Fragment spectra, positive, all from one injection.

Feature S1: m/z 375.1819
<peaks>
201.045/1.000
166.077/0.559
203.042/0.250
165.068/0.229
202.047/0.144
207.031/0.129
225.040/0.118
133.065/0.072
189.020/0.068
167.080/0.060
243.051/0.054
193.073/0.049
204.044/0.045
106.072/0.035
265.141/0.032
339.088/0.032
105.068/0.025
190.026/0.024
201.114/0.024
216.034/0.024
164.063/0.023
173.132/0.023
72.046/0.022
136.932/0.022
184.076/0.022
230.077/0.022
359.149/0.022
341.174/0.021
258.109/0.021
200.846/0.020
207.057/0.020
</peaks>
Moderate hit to Hydroxyzine, C1CN(CCOCCO)CCN1C(c1ccccc1)c1ccc(Cl)cc1; C21H27ClN2O2 as [M+H]+. The formula is firmer than the structure. Elutes at 3.4 min.
Fragment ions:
193.073 C7H14ClN2O2+
173.132 C13H17+
165.068 C13H9+

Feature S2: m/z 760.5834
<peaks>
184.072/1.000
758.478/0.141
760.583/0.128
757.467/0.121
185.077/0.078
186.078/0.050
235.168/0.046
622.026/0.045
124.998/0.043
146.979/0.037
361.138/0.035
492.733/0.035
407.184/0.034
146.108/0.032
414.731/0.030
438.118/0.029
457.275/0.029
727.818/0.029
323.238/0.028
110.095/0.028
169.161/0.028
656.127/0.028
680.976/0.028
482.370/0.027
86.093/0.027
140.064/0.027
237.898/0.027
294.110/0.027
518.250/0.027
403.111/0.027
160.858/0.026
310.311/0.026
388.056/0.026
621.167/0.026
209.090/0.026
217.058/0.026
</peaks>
Ion C42H83NO8P+, likely [M+H]+ of C42H82NO8P; structure open. Elutes at 6.1 min.
Fragment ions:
760.583 precursor
235.168 C15H23O2+

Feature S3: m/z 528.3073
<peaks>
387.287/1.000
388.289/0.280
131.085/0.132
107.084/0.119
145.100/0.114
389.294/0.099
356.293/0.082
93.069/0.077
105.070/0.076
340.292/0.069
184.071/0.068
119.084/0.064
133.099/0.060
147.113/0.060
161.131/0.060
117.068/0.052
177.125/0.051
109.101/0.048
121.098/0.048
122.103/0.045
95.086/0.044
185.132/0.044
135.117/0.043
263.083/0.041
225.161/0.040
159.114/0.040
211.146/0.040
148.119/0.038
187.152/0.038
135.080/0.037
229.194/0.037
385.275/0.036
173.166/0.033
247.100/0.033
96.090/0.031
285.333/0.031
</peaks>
Composition C27H47NO7P+; not identified further. Likely class: Glycerophospholipids. Elutes at 5.8 min.
Fragment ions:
387.287 C25H39O3+
356.293 C24H38NO+
185.132 C14H17+
177.125 C12H17O+
161.131 C12H17+
145.100 C11H13+
135.117 C10H15+
131.085 C10H11+
119.084 C9H11+
109.101 C8H13+
107.084 C8H11+
105.070 C8H9+
95.086 C7H11+
93.069 C7H9+

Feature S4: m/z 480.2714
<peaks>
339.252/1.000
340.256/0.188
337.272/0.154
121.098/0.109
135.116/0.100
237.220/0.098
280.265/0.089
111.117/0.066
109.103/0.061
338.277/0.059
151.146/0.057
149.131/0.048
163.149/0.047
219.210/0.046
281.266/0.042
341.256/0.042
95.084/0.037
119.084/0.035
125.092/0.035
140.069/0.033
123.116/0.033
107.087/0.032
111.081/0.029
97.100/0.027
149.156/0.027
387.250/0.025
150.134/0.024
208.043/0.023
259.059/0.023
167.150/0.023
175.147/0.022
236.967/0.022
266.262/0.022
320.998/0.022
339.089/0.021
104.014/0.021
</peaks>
Composition C22H43NO8P+; not identified further. Elutes at 5.6 min.
Fragment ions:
339.252 C20H35O4+
337.272 C21H37O3+
237.220 C16H29O+
219.210 C16H27+
149.131 C11H17+
135.116 C10H15+
111.117 C8H15+

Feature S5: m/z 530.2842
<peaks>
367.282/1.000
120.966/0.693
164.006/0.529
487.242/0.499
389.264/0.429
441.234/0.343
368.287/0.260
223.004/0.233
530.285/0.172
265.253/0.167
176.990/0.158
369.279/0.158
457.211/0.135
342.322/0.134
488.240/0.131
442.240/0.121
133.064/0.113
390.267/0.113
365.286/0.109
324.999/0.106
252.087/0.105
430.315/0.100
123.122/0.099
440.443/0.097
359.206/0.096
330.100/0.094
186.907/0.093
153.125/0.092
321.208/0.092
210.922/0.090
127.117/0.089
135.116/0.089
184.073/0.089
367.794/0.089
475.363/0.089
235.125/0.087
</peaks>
Composition C24H46NNaO8P+; not identified further. Elutes at 6.5 min.
Fragment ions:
530.285 precursor
487.242 C22H41NaO8P+
441.234 C21H39NaO6P+
389.264 C22H38NaO4+
265.253 C18H33O+
176.990 C3H7NaO5P+
164.006 C2H8NNaO4P+
153.125 C8H18NaO+
135.116 C10H15+
133.064 C9H9O+

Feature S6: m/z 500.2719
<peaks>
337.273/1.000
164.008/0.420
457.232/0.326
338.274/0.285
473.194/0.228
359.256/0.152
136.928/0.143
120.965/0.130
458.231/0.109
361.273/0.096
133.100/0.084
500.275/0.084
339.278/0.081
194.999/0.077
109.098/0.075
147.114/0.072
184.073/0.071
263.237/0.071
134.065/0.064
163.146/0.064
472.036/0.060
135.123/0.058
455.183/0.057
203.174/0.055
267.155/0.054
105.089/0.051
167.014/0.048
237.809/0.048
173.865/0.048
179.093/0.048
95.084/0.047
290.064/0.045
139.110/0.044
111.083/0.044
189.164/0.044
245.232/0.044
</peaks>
Composition C23H44NNaO7P+; not identified further. Elutes at 5.4 min.
Fragment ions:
500.275 precursor
457.232 C21H39NaO7P+
337.273 C21H37O3+
267.155 C13H24NaO4+
263.237 C18H31O+
189.164 C14H21+
164.008 C2H8NNaO4P+
139.110 C9H15O+
133.100 C10H13+

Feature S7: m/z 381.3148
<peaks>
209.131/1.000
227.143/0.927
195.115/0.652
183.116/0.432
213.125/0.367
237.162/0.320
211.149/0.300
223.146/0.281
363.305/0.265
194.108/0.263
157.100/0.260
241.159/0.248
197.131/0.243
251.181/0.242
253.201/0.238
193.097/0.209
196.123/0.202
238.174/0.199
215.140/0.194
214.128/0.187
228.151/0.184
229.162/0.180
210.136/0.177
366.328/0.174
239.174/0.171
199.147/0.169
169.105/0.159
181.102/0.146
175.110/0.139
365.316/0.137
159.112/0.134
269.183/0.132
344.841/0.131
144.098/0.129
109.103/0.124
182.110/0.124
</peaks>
Best ion formula, uncertain: C27H41O+. Elutes at 8.5 min.
Fragment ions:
363.305 C27H39+
241.159 C17H21O+
237.162 C18H21+
227.143 C16H19O+
223.146 C17H19+
215.140 C15H19O+
213.125 C15H17O+
211.149 C16H19+
209.131 C16H17+
199.147 C15H19+
197.131 C15H17+
195.115 C15H15+
183.116 C14H15+
175.110 C12H15O+
157.100 C12H13+

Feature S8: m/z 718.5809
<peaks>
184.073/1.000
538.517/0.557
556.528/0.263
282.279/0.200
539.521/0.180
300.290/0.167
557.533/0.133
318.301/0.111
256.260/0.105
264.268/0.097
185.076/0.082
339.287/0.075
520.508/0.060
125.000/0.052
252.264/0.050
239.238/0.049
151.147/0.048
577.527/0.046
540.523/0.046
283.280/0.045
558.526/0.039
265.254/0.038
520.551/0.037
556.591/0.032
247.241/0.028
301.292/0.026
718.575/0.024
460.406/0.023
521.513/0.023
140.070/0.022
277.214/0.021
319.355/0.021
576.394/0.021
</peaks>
Formula only (level 4): C40H79NO9, [M+H]+. Elutes at 10.8 min.
Fragment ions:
718.575 precursor
556.528 C34H70NO4+
538.517 C34H68NO3+
520.508 C34H66NO2+
339.287 C21H39O3+
318.301 C18H40NO3+
300.290 C18H38NO2+
282.279 C18H36NO+
264.268 C18H34N+
239.238 C16H31O+
151.147 C11H19+

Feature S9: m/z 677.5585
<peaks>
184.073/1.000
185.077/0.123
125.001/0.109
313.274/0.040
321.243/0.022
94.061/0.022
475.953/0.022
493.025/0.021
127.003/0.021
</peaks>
Lipid: SM 32:0;O2 (C37H77N2O6P, [M+H]+). Elutes at 10.1 min.

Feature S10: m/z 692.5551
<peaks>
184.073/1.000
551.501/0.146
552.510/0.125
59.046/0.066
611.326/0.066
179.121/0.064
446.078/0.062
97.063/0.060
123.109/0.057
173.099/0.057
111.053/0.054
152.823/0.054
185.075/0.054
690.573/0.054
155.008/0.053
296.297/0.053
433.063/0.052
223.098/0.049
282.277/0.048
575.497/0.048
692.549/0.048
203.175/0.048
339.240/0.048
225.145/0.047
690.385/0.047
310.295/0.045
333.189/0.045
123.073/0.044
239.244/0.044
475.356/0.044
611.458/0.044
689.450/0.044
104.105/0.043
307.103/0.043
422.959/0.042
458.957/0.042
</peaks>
[M+H]+ of PC O-30:0, C38H78NO7P (rule-based lipid annotation). Elutes at 12.5 min.
Fragment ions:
692.549 precursor
551.501 C35H67O4+
475.356 C26H52O5P+
282.277 C18H36NO+
155.008 C3H8O5P+
104.105 C5H14NO+
97.063 C6H9O+

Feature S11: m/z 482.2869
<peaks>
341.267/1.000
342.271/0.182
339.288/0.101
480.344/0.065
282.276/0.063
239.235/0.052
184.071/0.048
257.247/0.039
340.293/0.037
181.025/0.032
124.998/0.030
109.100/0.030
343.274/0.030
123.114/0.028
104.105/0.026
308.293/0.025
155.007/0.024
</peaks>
Composition C22H45NO8P+; not identified further. Likely class: Glycerophospholipids. Elutes at 6.2 min.
Fragment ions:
341.267 C20H37O4+
339.288 C21H39O3+
282.276 C18H36NO+
239.235 C16H31O+

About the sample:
Source: Homo sapiens
Mass spectrometer: maXis
Method: organic extract, maXis
Material: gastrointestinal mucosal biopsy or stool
Data set: Human dataset
MassIVE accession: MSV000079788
